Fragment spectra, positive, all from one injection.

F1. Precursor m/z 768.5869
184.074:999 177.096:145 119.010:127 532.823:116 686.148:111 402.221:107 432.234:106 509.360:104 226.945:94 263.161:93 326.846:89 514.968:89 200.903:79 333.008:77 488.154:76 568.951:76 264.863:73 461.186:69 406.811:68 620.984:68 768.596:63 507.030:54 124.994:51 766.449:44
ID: ether phosphatidylcholine; PC O-36:4; C44H82NO7P; [M+H]+. Retention time: 417 s.
Fragment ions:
  m/z 768.596 precursor
  m/z 509.360 C26H54O7P+
  m/z 184.074 C5H15NO4P+

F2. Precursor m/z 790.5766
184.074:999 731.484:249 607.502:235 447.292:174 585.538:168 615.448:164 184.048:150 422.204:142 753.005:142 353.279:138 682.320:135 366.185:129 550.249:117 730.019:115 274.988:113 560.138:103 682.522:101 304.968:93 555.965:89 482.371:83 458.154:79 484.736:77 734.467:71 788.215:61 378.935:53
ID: Level 3: PC O-38:7 | C46H80NO7P | [M+H]+. Retention time: 457 s.
Fragment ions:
  m/z 353.279 C18H42O4P+

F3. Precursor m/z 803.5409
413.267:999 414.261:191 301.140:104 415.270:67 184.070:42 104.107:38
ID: Composition C48H76NaO8+; not identified further. Likely class: Steroids and steroid derivatives. Confidence 0.97. Retention time: 509 s.
Fragment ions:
  m/z 301.140 C16H22NaO4+

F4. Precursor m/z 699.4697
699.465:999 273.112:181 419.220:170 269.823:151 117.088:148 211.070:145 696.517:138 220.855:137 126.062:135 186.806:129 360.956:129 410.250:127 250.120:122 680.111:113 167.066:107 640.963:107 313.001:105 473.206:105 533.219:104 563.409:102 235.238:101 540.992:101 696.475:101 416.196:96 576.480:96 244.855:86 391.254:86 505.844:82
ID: Unknown. Retention time: 493 s.

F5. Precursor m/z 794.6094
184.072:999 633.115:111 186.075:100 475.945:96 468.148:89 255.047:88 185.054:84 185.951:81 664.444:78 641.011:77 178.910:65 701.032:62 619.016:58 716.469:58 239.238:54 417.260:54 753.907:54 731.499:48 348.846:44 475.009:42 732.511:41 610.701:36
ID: [M+H]+ of PC O-38:5, C46H84NO7P (rule-based lipid annotation). Retention time: 413 s.
Fragment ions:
  m/z 239.238 C16H31O+
  m/z 184.072 C5H15NO4P+

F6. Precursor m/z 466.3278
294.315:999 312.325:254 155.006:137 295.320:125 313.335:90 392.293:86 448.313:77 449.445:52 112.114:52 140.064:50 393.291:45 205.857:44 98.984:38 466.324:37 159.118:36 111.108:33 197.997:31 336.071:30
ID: Likely formula C23H48NO6P ([M+H]+, ion C23H49NO6P+). Confidence 0.95. Retention time: 402 s.
Chance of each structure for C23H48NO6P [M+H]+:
  CCCCCCCCC=CCCCCCCCCNCCOP(=O)(O)OCC(O)CO (in silico), p=9%
  other, p=91%
Fragment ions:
  m/z 466.324 precursor
  m/z 392.293 C20H43NO4P+ (C3H6O2 lost)
  m/z 312.325 C20H42NO+
  m/z 294.315 C20H40N+
  m/z 112.114 C7H14N+

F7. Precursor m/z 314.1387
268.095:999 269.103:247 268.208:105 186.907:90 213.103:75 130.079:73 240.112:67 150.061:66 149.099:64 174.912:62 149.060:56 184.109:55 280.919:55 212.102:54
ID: [M+H]+ of C18H19NO4: Coumarin 314, CCOC(=O)c1cc2cc3c4c(c2oc1=O)CCCN4CCC3, or an isomer much like it. Confidence 0.90. Retention time: 312 s.
Chance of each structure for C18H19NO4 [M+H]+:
  Coumarin 314, CCOC(=O)c1cc2cc3c4c(c2oc1=O)CCCN4CCC3, p=44%
  other, p=56%
Fragment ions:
  m/z 268.095 C16H14NO3+ (C2H6O lost)
  m/z 149.060 C9H9O2+

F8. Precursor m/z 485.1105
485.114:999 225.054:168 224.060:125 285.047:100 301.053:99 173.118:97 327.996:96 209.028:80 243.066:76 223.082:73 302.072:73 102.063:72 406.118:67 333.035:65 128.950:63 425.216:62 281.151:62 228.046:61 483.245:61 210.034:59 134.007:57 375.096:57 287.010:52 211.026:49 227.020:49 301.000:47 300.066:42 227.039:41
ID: Composition C23H21F3N2NaO3S+; not identified further. This ion alone may not settle the call. Confidence 0.90. Retention time: 431 s.
Fragment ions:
  m/z 485.114 precursor
  m/z 173.118 C9H17O3+

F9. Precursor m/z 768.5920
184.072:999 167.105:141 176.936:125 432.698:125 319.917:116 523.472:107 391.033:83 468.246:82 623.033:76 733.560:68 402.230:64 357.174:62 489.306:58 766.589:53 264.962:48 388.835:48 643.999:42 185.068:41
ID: Level 3: PC O-36:4 | C44H82NO7P | [M+H]+. Retention time: 407 s.
Fragment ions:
  m/z 733.560 C44H78O6P+ (H2O + NH3 lost)
  m/z 523.472 C33H63O4+

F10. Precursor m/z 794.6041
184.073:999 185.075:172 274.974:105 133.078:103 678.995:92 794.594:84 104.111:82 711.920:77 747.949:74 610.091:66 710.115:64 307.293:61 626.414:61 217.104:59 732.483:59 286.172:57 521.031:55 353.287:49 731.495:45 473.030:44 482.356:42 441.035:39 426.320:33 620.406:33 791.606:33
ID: Level 3: PC O-38:5 | C46H84NO7P | [M+H]+. Sum composition; the individual chains are not resolved. Retention time: 427 s.
Fragment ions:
  m/z 626.414 C34H61NO7P+
  m/z 353.287 C25H37O+
  m/z 184.073 C5H15NO4P+

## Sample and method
Instrument: maXis
Method: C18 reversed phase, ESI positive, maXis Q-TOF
Run type: blank
Title: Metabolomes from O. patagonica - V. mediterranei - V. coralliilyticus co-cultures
